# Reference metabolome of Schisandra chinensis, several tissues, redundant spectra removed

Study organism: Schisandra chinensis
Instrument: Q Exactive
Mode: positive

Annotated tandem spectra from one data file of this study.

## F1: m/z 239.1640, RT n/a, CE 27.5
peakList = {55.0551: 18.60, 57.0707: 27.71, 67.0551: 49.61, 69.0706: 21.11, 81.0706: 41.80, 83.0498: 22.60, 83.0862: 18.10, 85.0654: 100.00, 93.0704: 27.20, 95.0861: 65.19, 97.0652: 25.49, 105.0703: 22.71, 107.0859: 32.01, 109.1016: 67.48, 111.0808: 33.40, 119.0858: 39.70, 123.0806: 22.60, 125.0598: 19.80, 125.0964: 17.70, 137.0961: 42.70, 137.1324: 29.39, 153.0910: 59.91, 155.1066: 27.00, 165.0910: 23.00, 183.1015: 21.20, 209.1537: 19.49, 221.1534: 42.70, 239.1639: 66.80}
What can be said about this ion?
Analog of 1-methyl-4-(6-methylhept-5-en-2-yl)-2,3-dioxabicyclo[2.2.2]oct-5-ene (CC(C)=CCCC(C)C12C=CC(C)(CC1)OO2); mass difference +1.9793, +O -CH2. Formula C14H22O3, [M+H]+. The formula is firmer than the structure.
Assigned peaks: 55.0551 C4H7+ | 57.0707 C4H9+ | 67.0551 C5H7+ | 69.0706 C5H9+ | 81.0706 C6H9+ | 83.0498 C5H7O+ | 83.0862 C6H11+ | 85.0654 C5H9O+ | 93.0704 C7H9+ | 95.0861 C7H11+ | 97.0652 C6H9O+ | 105.0703 C8H9+ | 107.0859 C8H11+ | 109.1016 C8H13+ | 111.0808 C7H11O+ | 119.0858 C9H11+ | 123.0806 C8H11O+ | 125.0598 C7H9O2+ | 125.0964 C8H13O+ | 137.0961 C9H13O+ | 153.0910 C9H13O2+ | 165.0910 C10H13O2+ | 221.1534 C14H21O2+ | 239.1639 C14H23O3+ precursor

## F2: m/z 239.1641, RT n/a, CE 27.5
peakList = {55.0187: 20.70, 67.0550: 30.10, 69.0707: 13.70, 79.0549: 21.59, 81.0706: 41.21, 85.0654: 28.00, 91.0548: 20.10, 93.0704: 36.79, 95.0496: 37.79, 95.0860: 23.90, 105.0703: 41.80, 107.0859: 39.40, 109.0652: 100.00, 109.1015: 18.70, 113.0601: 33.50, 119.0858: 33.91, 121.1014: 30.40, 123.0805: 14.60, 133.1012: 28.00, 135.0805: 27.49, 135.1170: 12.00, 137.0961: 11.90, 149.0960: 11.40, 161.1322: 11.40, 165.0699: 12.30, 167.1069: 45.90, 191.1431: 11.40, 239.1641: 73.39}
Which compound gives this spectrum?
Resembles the [M+H]+ spectrum of Walleminone (C=C1CC(O)C(O)C(C)C(=O)CC2C1CC2(C)C, m/z 253.1798); the precursor differs by -CH2. Ion C14H23O3+, neutral C14H22O3. The formula is firmer than the structure.
Assigned peaks: 67.0550 C5H7+ | 69.0707 C5H9+ | 79.0549 C6H7+ | 81.0706 C6H9+ | 85.0654 C5H9O+ | 91.0548 C7H7+ | 93.0704 C7H9+ | 95.0496 C6H7O+ | 95.0860 C7H11+ | 105.0703 C8H9+ | 107.0859 C8H11+ | 109.0652 C7H9O+ | 109.1015 C8H13+ | 119.0858 C9H11+ | 121.1014 C9H13+ | 123.0805 C8H11O+ | 133.1012 C10H13+ | 135.0805 C9H11O+ | 135.1170 C10H15+ | 137.0961 C9H13O+ | 149.0960 C10H13O+ | 161.1322 C12H17+ | 167.1069 C10H15O2+ | 239.1641 C14H23O3+ precursor

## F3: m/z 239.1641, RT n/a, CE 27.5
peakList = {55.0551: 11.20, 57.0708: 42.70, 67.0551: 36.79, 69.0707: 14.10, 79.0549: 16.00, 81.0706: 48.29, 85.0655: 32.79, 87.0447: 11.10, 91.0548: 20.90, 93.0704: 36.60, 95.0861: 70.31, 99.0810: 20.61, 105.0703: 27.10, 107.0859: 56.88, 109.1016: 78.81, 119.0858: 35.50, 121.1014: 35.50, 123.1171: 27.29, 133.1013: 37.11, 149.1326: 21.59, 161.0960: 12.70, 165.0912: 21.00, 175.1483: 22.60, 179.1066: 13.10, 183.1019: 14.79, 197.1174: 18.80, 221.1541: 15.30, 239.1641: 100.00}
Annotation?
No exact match. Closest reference: 1-methyl-4-(6-methylhept-5-en-2-yl)-2,3-dioxabicyclo[2.2.2]oct-5-ene, CC(C)=CCCC(C)C12C=CC(C)(CC1)OO2 ([M+H]+ 237.1849), shifted by +1.9793 (+O -CH2). Formula C14H22O3, [M+H]+. The formula is firmer than the structure.
Assigned peaks: 55.0551 C4H7+ | 57.0708 C4H9+ | 67.0551 C5H7+ | 69.0707 C5H9+ | 79.0549 C6H7+ | 81.0706 C6H9+ | 85.0655 C5H9O+ | 87.0447 C4H7O2+ | 91.0548 C7H7+ | 93.0704 C7H9+ | 95.0861 C7H11+ | 99.0810 C6H11O+ | 105.0703 C8H9+ | 107.0859 C8H11+ | 109.1016 C8H13+ | 119.0858 C9H11+ | 121.1014 C9H13+ | 123.1171 C9H15+ | 133.1013 C10H13+ | 149.1326 C11H17+ | 161.0960 C11H13O+ | 165.0912 C10H13O2+ | 175.1483 C13H19+ | 221.1541 C14H21O2+ | 239.1641 C14H23O3+ precursor

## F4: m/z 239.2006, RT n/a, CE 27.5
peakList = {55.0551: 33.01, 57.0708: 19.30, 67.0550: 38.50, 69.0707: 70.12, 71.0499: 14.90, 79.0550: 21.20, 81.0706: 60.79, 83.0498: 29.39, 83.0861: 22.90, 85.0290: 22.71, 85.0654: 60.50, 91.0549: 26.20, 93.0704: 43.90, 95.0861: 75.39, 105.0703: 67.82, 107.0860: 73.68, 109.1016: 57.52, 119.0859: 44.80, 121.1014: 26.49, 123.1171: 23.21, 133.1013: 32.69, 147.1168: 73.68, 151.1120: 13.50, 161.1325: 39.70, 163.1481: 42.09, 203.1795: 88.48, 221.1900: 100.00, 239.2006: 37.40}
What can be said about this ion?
Likely formula C15H26O2 ([M+H]+, ion C15H27O2+). Likely class: Prenol lipids. Confidence 0.95.
Assigned peaks: 55.0551 C4H7+ | 57.0708 C4H9+ | 67.0550 C5H7+ | 69.0707 C5H9+ | 71.0499 C4H7O+ | 79.0550 C6H7+ | 81.0706 C6H9+ | 83.0498 C5H7O+ | 83.0861 C6H11+ | 85.0290 C4H5O2+ | 85.0654 C5H9O+ | 91.0549 C7H7+ | 93.0704 C7H9+ | 95.0861 C7H11+ | 105.0703 C8H9+ | 107.0860 C8H11+ | 109.1016 C8H13+ | 119.0859 C9H11+ | 121.1014 C9H13+ | 123.1171 C9H15+ | 151.1120 C10H15O+ | 161.1325 C12H17+ | 163.1481 C12H19+ | 203.1795 C15H23+ | 221.1900 C15H25O+ | 239.2006 C15H27O2+ precursor

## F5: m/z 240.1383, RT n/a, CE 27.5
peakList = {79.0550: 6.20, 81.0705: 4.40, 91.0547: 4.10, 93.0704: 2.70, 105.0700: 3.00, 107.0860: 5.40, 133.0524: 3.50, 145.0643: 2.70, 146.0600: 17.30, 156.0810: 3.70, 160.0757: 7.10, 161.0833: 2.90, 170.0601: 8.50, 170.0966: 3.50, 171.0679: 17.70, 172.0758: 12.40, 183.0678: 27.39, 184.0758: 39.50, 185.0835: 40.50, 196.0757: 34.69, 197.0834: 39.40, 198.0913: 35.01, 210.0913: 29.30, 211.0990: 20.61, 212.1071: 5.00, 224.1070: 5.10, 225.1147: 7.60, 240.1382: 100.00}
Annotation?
Ion C16H18NO+; neutral C16H17NO, RDBE 9; structure open.
Assigned peaks: 79.0550 C6H7+ | 81.0705 C6H9+ | 91.0547 C7H7+ | 93.0704 C7H9+ | 105.0700 C8H9+ | 107.0860 C8H11+ | 145.0643 C10H9O+ | 146.0600 C9H8NO+ | 156.0810 C11H10N+ | 160.0757 C10H10NO+ | 170.0601 C11H8NO+ | 170.0966 C12H12N+ | 171.0679 C11H9NO+• | 172.0758 C11H10NO+ | 183.0678 C12H9NO+• | 184.0758 C12H10NO+ | 185.0835 C12H11NO+• | 196.0757 C13H10NO+ | 197.0834 C13H11NO+• | 198.0913 C13H12NO+ | 210.0913 C14H12NO+ | 211.0990 C14H13NO+• | 212.1071 C14H14NO+ | 224.1070 C15H14NO+ | 225.1147 C15H15NO+• | 240.1382 C16H18NO+ precursor

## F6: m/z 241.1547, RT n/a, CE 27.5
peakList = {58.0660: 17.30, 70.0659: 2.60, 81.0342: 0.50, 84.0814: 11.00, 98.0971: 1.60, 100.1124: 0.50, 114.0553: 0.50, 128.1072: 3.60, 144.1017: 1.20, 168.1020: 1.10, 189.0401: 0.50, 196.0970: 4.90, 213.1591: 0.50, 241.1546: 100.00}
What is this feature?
Ion formula C12H21N2O3+; adduct and structure open. Likely class: Carboxylic acids and derivatives. Confidence 1.00.
Assigned peaks: 58.0660 C3H8N+ | 70.0659 C4H8N+ | 84.0814 C5H10N+ | 98.0971 C6H12N+ | 128.1072 C7H14NO+ | 144.1017 C7H14NO2+ | 168.1020 C9H14NO2+ | 196.0970 C10H14NO3+ | 241.1546 C12H21N2O3+ precursor
Chance of each structure: N,N-dimethyl-prolyl-proline, C[N+]1(C)CCCC1C(=O)N1CCCC1C(=O)O as [M]+ 0.30 | CN(C)CCC=CC(=O)N1CCCC1C(=O)O as [M+H]+ (in silico) 0.03 | other 0.67

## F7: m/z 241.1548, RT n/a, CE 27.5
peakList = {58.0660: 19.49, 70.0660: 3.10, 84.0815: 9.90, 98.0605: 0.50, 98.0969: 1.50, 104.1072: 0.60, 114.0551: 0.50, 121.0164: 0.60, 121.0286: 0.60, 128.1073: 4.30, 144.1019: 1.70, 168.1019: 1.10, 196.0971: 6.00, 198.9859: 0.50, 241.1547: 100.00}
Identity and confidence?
Ion formula C12H21N2O3+; adduct and structure open. Likely class: Carboxylic acids and derivatives. Confidence 1.00.
Assigned peaks: 58.0660 C3H8N+ | 70.0660 C4H8N+ | 84.0815 C5H10N+ | 98.0969 C6H12N+ | 128.1073 C7H14NO+ | 144.1019 C7H14NO2+ | 168.1019 C9H14NO2+ | 196.0971 C10H14NO3+ | 241.1547 C12H21N2O3+ precursor
Chance of each structure: N,N-dimethyl-prolyl-proline, C[N+]1(C)CCCC1C(=O)N1CCCC1C(=O)O as [M]+ 0.30 | CN(C)CCC=CC(=O)N1CCCC1C(=O)O as [M+H]+ (in silico) 0.03 | other 0.67

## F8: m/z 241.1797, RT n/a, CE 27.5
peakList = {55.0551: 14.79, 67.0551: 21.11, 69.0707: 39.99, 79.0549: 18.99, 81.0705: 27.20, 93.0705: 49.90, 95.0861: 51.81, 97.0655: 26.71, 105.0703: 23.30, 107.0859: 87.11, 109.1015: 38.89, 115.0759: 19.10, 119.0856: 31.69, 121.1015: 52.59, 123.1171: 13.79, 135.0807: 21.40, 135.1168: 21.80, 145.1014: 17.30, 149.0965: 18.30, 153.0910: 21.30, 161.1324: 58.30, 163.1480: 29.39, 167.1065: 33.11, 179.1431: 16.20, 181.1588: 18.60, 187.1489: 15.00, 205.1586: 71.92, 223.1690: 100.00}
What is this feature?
Likely formula C14H24O3 ([M+H]+, ion C14H25O3+). Confidence 0.89.
Assigned peaks: 55.0551 C4H7+ | 67.0551 C5H7+ | 69.0707 C5H9+ | 79.0549 C6H7+ | 81.0705 C6H9+ | 93.0705 C7H9+ | 95.0861 C7H11+ | 97.0655 C6H9O+ | 105.0703 C8H9+ | 107.0859 C8H11+ | 109.1015 C8H13+ | 115.0759 C6H11O2+ | 119.0856 C9H11+ | 121.1015 C9H13+ | 123.1171 C9H15+ | 135.1168 C10H15+ | 145.1014 C11H13+ | 153.0910 C9H13O2+ | 161.1324 C12H17+ | 163.1480 C12H19+ | 167.1065 C10H15O2+ | 179.1431 C12H19O+ | 181.1588 C12H21O+ | 187.1489 C14H19+ | 205.1586 C14H21O+ | 223.1690 C14H23O2+
